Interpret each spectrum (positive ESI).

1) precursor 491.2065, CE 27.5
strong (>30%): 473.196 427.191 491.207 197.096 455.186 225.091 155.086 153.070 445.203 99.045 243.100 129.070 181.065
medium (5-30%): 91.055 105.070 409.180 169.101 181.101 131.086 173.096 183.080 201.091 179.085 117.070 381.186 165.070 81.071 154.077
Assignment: Composition C29H31O7+; not identified further.
Annotated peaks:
81.071: C6H9+
91.055: C7H7+
99.045: C5H7O2+
105.070: C8H9+
117.070: C9H9+
129.070: C10H9+
131.086: C10H11+
153.070: C12H9+
154.077: C12H10+•
155.086: C12H11+
165.070: C13H9+
169.101: C13H13+
173.096: C12H13O+
179.085: C14H11+
181.065: C13H9O+
181.101: C14H13+
197.096: C14H13O+
201.091: C13H13O2+
225.091: C15H13O2+
381.186: C27H25O2+ loss of C2H6O5
409.180: C28H25O3+ loss of CH6O4
427.191: C28H27O4+ loss of CH2O2 + H2O
445.203: C28H29O5+ loss of CH2O2
455.186: C29H27O5+ loss of 2 H2O
473.196: C29H29O6+ loss of H2O
491.207: C29H31O7+ precursor

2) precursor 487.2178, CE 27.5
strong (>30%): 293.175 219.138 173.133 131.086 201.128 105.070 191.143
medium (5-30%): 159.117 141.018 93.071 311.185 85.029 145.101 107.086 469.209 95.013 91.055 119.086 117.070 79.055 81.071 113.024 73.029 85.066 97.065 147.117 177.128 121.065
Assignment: Composition C23H35O11+; not identified further.
Annotated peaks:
73.029: C3H5O2+
79.055: C6H7+
81.071: C6H9+
85.029: C4H5O2+
85.066: C5H9O+
91.055: C7H7+
93.071: C7H9+
95.013: C5H3O2+
97.065: C6H9O+
105.070: C8H9+
107.086: C8H11+
113.024: C5H5O3+
117.070: C9H9+
119.086: C9H11+
121.065: C8H9O+
131.086: C10H11+
141.018: C6H5O4+
145.101: C11H13+
147.117: C11H15+
159.117: C12H15+
173.133: C13H17+
177.128: C12H17O+
191.143: C13H19O+
201.128: C14H17O+
219.138: C14H19O2+
293.175: C17H25O4+ loss of C6H10O7
311.185: C17H27O5+ loss of C6H8O6
469.209: C23H33O10+ loss of H2O

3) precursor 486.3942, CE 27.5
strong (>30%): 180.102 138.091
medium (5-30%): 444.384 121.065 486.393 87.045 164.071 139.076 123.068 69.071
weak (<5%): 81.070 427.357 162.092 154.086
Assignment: Composition C31H52NO3+; not identified further.
Annotated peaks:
69.071: C5H9+
81.070: C6H9+
87.045: C4H7O2+
121.065: C8H9O+
138.091: C8H12NO+
139.076: C8H11O2+
154.086: C8H12NO2+
162.092: C10H12NO+
164.071: C9H10NO2+
180.102: C10H14NO2+
427.357: C29H47O2+ loss of C2H5NO
444.384: C29H50NO2+ loss of C2H2O
486.393: C31H52NO3+ precursor

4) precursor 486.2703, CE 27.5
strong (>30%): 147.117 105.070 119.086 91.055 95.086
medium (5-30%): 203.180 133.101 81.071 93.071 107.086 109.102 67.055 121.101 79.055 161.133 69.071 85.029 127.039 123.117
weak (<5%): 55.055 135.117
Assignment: C24H40NO9+; most likely C24H36O9 as [M+NH4]+. No structure assigned. Class: Prenol lipids.
Annotated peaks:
55.055: C4H7+
67.055: C5H7+
69.071: C5H9+
79.055: C6H7+
81.071: C6H9+
85.029: C4H5O2+
91.055: C7H7+
93.071: C7H9+
95.086: C7H11+
105.070: C8H9+
107.086: C8H11+
109.102: C8H13+
119.086: C9H11+
121.101: C9H13+
123.117: C9H15+
127.039: C6H7O3+
133.101: C10H13+
135.117: C10H15+
147.117: C11H15+
161.133: C12H17+
203.180: C15H23+

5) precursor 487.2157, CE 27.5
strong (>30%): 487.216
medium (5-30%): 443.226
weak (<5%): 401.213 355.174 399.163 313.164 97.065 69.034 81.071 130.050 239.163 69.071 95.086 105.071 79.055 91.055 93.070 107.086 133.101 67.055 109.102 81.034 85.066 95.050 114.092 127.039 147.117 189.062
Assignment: C21H36NaO11+; most likely C21H36O11 as [M+Na]+. No structure assigned.
Annotated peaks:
67.055: C5H7+
69.034: C4H5O+
69.071: C5H9+
79.055: C6H7+
81.034: C5H5O+
81.071: C6H9+
85.066: C5H9O+
91.055: C7H7+
93.070: C7H9+
95.050: C6H7O+
95.086: C7H11+
97.065: C6H9O+
105.071: C8H9+
107.086: C8H11+
109.102: C8H13+
127.039: C6H7O3+
133.101: C10H13+
147.117: C11H15+
239.163: C12H24NaO3+
313.164: C14H26NaO6+ loss of C7H10O5
355.174: C16H28NaO7+ loss of C5H8O4
399.163: C17H28NaO9+ loss of C4H8O2
443.226: C20H36NaO9+ loss of CO2
487.216: C21H36NaO11+ precursor

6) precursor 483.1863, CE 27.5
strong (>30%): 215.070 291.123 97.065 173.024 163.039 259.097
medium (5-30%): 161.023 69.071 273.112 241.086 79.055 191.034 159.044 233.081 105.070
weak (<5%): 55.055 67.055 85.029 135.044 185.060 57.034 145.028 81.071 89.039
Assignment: C23H31O11+; most likely C23H30O11 as [M+H]+. No structure assigned.
Annotated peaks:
55.055: C4H7+
57.034: C3H5O+
67.055: C5H7+
69.071: C5H9+
79.055: C6H7+
81.071: C6H9+
85.029: C4H5O2+
89.039: C7H5+
97.065: C6H9O+
105.070: C8H9+
135.044: C8H7O2+
145.028: C9H5O2+
159.044: C10H7O2+
161.023: C9H5O3+
163.039: C9H7O3+
185.060: C12H9O2+
191.034: C10H7O4+
215.070: C13H11O3+
233.081: C13H13O4+
241.086: C15H13O3+
259.097: C15H15O4+
273.112: C16H17O4+
291.123: C16H19O5+ loss of C7H12O6

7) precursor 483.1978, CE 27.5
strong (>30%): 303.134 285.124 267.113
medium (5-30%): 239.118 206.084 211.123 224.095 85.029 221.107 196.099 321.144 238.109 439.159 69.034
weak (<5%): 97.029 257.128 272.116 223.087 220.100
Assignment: C22H31N2O10+; most likely C22H30N2O10 as [M+H]+. No structure assigned.
Annotated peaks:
69.034: C4H5O+
85.029: C4H5O2+
97.029: C5H5O2+
206.084: C14H10N2+•
211.123: C14H15N2+
221.107: C15H13N2+
223.087: C14H11N2O+
224.095: C14H12N2O+•
239.118: C15H15N2O+
257.128: C15H17N2O2+
285.124: C16H17N2O3+ loss of C6H14O7
303.134: C16H19N2O4+ loss of C6H12O6

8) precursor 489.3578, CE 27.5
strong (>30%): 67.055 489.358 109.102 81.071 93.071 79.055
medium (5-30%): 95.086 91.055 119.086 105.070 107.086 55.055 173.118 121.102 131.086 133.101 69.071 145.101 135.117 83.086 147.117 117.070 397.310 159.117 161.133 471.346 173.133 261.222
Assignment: Composition C30H49O5+; not identified further.
Annotated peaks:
55.055: C4H7+
67.055: C5H7+
69.071: C5H9+
79.055: C6H7+
81.071: C6H9+
83.086: C6H11+
91.055: C7H7+
93.071: C7H9+
95.086: C7H11+
105.070: C8H9+
107.086: C8H11+
109.102: C8H13+
117.070: C9H9+
119.086: C9H11+
121.102: C9H13+
131.086: C10H11+
133.101: C10H13+
135.117: C10H15+
145.101: C11H13+
147.117: C11H15+
159.117: C12H15+
161.133: C12H17+
173.118: C9H17O3+
173.133: C13H17+
261.222: C18H29O+
489.358: C30H49O5+ precursor

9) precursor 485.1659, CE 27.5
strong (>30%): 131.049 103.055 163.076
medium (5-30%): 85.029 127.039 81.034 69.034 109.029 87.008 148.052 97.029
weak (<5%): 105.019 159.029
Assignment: Composition C22H29O12+; not identified further.
Annotated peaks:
69.034: C4H5O+
81.034: C5H5O+
85.029: C4H5O2+
87.008: C3H3O3+
97.029: C5H5O2+
103.055: C8H7+
105.019: C3H5O4+
109.029: C6H5O2+
127.039: C6H7O3+
131.049: C9H7O+
159.029: C6H7O5+
163.076: C10H11O2+

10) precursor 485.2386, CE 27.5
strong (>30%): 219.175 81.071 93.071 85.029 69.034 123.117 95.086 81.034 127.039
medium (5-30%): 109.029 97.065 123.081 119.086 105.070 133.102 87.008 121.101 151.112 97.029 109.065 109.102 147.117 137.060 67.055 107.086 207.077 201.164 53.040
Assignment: Composition C24H37O10+; not identified further.
Annotated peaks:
53.040: C4H5+
67.055: C5H7+
69.034: C4H5O+
81.034: C5H5O+
81.071: C6H9+
85.029: C4H5O2+
87.008: C3H3O3+
93.071: C7H9+
95.086: C7H11+
97.029: C5H5O2+
97.065: C6H9O+
105.070: C8H9+
107.086: C8H11+
109.029: C6H5O2+
109.065: C7H9O+
109.102: C8H13+
119.086: C9H11+
121.101: C9H13+
123.081: C8H11O+
123.117: C9H15+
127.039: C6H7O3+
133.102: C10H13+
137.060: C8H9O2+
147.117: C11H15+
151.112: C10H15O+
201.164: C15H21+
219.175: C15H23O+

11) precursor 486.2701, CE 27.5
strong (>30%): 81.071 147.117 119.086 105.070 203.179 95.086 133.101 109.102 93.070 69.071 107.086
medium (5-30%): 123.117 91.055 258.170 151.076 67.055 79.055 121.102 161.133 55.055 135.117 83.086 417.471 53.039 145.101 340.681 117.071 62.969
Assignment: C24H40NO9+; most likely C24H36O9 as [M+NH4]+. No structure assigned. Class: Prenol lipids.
Annotated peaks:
53.039: C4H5+
55.055: C4H7+
67.055: C5H7+
69.071: C5H9+
79.055: C6H7+
81.071: C6H9+
83.086: C6H11+
91.055: C7H7+
93.070: C7H9+
95.086: C7H11+
105.070: C8H9+
107.086: C8H11+
109.102: C8H13+
117.071: C9H9+
119.086: C9H11+
121.102: C9H13+
123.117: C9H15+
133.101: C10H13+
135.117: C10H15+
145.101: C11H13+
147.117: C11H15+
151.076: C9H11O2+
161.133: C12H17+
203.179: C15H23+

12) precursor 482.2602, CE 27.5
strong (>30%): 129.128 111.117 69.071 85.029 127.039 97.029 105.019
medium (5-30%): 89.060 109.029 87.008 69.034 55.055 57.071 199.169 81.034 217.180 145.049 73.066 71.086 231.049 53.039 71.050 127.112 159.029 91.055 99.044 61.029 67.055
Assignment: C21H40NO11+; most likely C21H36O11 as [M+NH4]+. No structure assigned. Class: Fatty Acyls.
Annotated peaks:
53.039: C4H5+
55.055: C4H7+
57.071: C4H9+
61.029: C2H5O2+
67.055: C5H7+
69.034: C4H5O+
69.071: C5H9+
71.050: C4H7O+
71.086: C5H11+
73.066: C4H9O+
81.034: C5H5O+
85.029: C4H5O2+
87.008: C3H3O3+
89.060: C4H9O2+
91.055: C7H7+
97.029: C5H5O2+
99.044: C5H7O2+
105.019: C3H5O4+
109.029: C6H5O2+
111.117: C8H15+
127.039: C6H7O3+
127.112: C8H15O+
129.128: C8H17O+
145.049: C6H9O4+
159.029: C6H7O5+
199.169: C12H23O2+
217.180: C12H25O3+

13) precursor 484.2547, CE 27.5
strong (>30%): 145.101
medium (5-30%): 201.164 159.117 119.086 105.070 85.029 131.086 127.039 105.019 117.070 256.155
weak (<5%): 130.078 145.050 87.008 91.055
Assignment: C24H38NO9+; most likely C24H34O9 as [M+NH4]+. No structure assigned. Class: Prenol lipids.
Annotated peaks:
85.029: C4H5O2+
87.008: C3H3O3+
91.055: C7H7+
105.019: C3H5O4+
105.070: C8H9+
117.070: C9H9+
119.086: C9H11+
127.039: C6H7O3+
131.086: C10H11+
145.050: C6H9O4+
145.101: C11H13+
159.117: C12H15+
201.164: C15H21+
256.155: C13H22NO4+

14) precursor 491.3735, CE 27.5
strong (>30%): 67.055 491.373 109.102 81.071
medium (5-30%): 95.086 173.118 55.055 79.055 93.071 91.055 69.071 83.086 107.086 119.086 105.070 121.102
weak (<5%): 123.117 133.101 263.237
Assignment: Composition C30H51O5+; not identified further.
Annotated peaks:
55.055: C4H7+
67.055: C5H7+
69.071: C5H9+
79.055: C6H7+
81.071: C6H9+
83.086: C6H11+
91.055: C7H7+
93.071: C7H9+
95.086: C7H11+
105.070: C8H9+
107.086: C8H11+
109.102: C8H13+
119.086: C9H11+
121.102: C9H13+
123.117: C9H15+
133.101: C10H13+
173.118: C9H17O3+
263.237: C18H31O+
491.373: C30H51O5+ precursor

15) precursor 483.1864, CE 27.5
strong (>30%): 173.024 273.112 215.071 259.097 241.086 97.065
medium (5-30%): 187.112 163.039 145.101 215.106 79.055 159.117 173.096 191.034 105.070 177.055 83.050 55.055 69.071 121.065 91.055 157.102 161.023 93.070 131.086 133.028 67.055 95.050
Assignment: C23H31O11+; most likely C23H30O11 as [M+H]+. No structure assigned.
Annotated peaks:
55.055: C4H7+
67.055: C5H7+
69.071: C5H9+
79.055: C6H7+
83.050: C5H7O+
91.055: C7H7+
93.070: C7H9+
95.050: C6H7O+
97.065: C6H9O+
105.070: C8H9+
121.065: C8H9O+
131.086: C10H11+
133.028: C8H5O2+
145.101: C11H13+
157.102: C12H13+
159.117: C12H15+
161.023: C9H5O3+
163.039: C9H7O3+
173.096: C12H13O+
177.055: C10H9O3+
187.112: C13H15O+
191.034: C10H7O4+
215.071: C13H11O3+
241.086: C15H13O3+
259.097: C15H15O4+
273.112: C16H17O4+

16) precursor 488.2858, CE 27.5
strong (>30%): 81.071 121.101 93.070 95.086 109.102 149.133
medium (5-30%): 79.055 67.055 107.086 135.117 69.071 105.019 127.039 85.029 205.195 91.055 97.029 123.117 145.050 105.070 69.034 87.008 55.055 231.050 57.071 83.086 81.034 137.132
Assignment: C24H42NO9+; most likely C24H38O9 as [M+NH4]+. No structure assigned.
Structure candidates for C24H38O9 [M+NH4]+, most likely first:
CC(C)=CCCC(C)=CCCC(C)=CCOC1OC(COC(=O)CC(=O)O)C(O)C(O)C1O (in silico), p=11%
C=CC(C)(CCC=C(C)CCC=C(C)C)OC1OC(COC(=O)CC(=O)O)C(O)C(O)C1O (in silico), p=4%
something else, p=85%
Annotated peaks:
55.055: C4H7+
57.071: C4H9+
67.055: C5H7+
69.034: C4H5O+
69.071: C5H9+
79.055: C6H7+
81.034: C5H5O+
81.071: C6H9+
83.086: C6H11+
85.029: C4H5O2+
87.008: C3H3O3+
91.055: C7H7+
93.070: C7H9+
95.086: C7H11+
97.029: C5H5O2+
105.019: C3H5O4+
105.070: C8H9+
107.086: C8H11+
109.102: C8H13+
121.101: C9H13+
123.117: C9H15+
127.039: C6H7O3+
135.117: C10H15+
137.132: C10H17+
145.050: C6H9O4+
149.133: C11H17+
205.195: C15H25+
231.050: C9H11O7+

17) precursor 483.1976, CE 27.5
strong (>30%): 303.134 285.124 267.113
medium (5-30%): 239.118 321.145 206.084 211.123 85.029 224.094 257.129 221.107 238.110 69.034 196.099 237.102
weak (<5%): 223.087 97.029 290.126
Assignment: C22H31N2O10+; most likely C22H30N2O10 as [M+H]+. No structure assigned.
Annotated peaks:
69.034: C4H5O+
85.029: C4H5O2+
97.029: C5H5O2+
206.084: C14H10N2+•
211.123: C14H15N2+
221.107: C15H13N2+
223.087: C14H11N2O+
237.102: C15H13N2O+
239.118: C15H15N2O+
257.129: C15H17N2O2+
285.124: C16H17N2O3+ loss of C6H14O7
303.134: C16H19N2O4+ loss of C6H12O6
321.145: C16H21N2O5+ loss of C6H10O5

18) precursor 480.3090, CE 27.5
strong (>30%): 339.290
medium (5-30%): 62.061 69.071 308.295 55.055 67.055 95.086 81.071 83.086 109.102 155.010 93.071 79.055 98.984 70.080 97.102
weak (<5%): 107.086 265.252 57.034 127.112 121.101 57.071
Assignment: Lipid: LPE 18:1 (C23H46NO7P, [M+H]+).
Annotated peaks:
55.055: C4H7+
57.034: C3H5O+
57.071: C4H9+
62.061: C2H8NO+
67.055: C5H7+
69.071: C5H9+
79.055: C6H7+
81.071: C6H9+
83.086: C6H11+
93.071: C7H9+
95.086: C7H11+
97.102: C7H13+
98.984: H4O4P+
107.086: C8H11+
109.102: C8H13+
121.101: C9H13+
127.112: C8H15O+
155.010: C3H8O5P+
308.295: C20H38NO+ loss of C3H9O6P
339.290: C21H39O3+ loss of C2H8NO4P

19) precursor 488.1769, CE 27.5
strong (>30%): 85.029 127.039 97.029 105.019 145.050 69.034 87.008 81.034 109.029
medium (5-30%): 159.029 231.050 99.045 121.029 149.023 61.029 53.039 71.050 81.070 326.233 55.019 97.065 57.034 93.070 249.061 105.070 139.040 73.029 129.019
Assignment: C21H30NO12+; most likely C21H26O12 as [M+NH4]+. No structure assigned.
Annotated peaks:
53.039: C4H5+
55.019: C3H3O+
57.034: C3H5O+
61.029: C2H5O2+
69.034: C4H5O+
71.050: C4H7O+
73.029: C3H5O2+
81.034: C5H5O+
81.070: C6H9+
85.029: C4H5O2+
87.008: C3H3O3+
93.070: C7H9+
97.029: C5H5O2+
97.065: C6H9O+
99.045: C5H7O2+
105.019: C3H5O4+
105.070: C8H9+
109.029: C6H5O2+
121.029: C7H5O2+
127.039: C6H7O3+
129.019: C5H5O4+
139.040: C7H7O3+
145.050: C6H9O4+
149.023: C8H5O3+
159.029: C6H7O5+
231.050: C9H11O7+
249.061: C9H13O8+

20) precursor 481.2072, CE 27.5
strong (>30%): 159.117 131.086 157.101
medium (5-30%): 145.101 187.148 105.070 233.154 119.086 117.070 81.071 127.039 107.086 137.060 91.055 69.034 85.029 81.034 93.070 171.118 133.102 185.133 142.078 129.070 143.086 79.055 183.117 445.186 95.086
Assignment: Composition C24H33O10+; not identified further.
Annotated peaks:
69.034: C4H5O+
79.055: C6H7+
81.034: C5H5O+
81.071: C6H9+
85.029: C4H5O2+
91.055: C7H7+
93.070: C7H9+
95.086: C7H11+
105.070: C8H9+
107.086: C8H11+
117.070: C9H9+
119.086: C9H11+
127.039: C6H7O3+
129.070: C10H9+
131.086: C10H11+
133.102: C10H13+
137.060: C8H9O2+
143.086: C11H11+
145.101: C11H13+
157.101: C12H13+
159.117: C12H15+
171.118: C13H15+
183.117: C14H15+
185.133: C14H17+
187.148: C14H19+
233.154: C15H21O2+
445.186: C24H29O8+ loss of 2 H2O

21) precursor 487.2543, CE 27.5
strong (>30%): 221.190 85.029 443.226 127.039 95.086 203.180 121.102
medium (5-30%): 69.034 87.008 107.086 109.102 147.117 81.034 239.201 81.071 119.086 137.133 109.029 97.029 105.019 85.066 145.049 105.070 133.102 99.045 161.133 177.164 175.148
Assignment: C24H39O10+; most likely C24H38O10 as [M+H]+. No structure assigned.
Annotated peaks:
69.034: C4H5O+
81.034: C5H5O+
81.071: C6H9+
85.029: C4H5O2+
85.066: C5H9O+
87.008: C3H3O3+
95.086: C7H11+
97.029: C5H5O2+
99.045: C5H7O2+
105.019: C3H5O4+
105.070: C8H9+
107.086: C8H11+
109.029: C6H5O2+
109.102: C8H13+
119.086: C9H11+
121.102: C9H13+
127.039: C6H7O3+
133.102: C10H13+
137.133: C10H17+
145.049: C6H9O4+
147.117: C11H15+
161.133: C12H17+
175.148: C13H19+
177.164: C13H21+
203.180: C15H23+
221.190: C15H25O+
239.201: C15H27O2+

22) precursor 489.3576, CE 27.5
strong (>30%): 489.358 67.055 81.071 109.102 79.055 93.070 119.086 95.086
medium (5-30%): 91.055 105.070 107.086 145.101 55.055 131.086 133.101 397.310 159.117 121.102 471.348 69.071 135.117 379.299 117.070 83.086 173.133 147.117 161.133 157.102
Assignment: Composition C30H49O5+; not identified further.
Annotated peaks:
55.055: C4H7+
67.055: C5H7+
69.071: C5H9+
79.055: C6H7+
81.071: C6H9+
83.086: C6H11+
91.055: C7H7+
93.070: C7H9+
95.086: C7H11+
105.070: C8H9+
107.086: C8H11+
109.102: C8H13+
117.070: C9H9+
119.086: C9H11+
121.102: C9H13+
131.086: C10H11+
133.101: C10H13+
135.117: C10H15+
145.101: C11H13+
147.117: C11H15+
157.102: C12H13+
159.117: C12H15+
161.133: C12H17+
173.133: C13H17+
397.310: C27H41O2+ loss of C3H8O3
471.348: C30H47O4+ loss of H2O
489.358: C30H49O5+ precursor

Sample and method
Study organism: Helianthus annuus
Acquired on: Q Exactive
Data set: Reference metabolome of Helianthus annuus, several tissues, redundant spectra removed
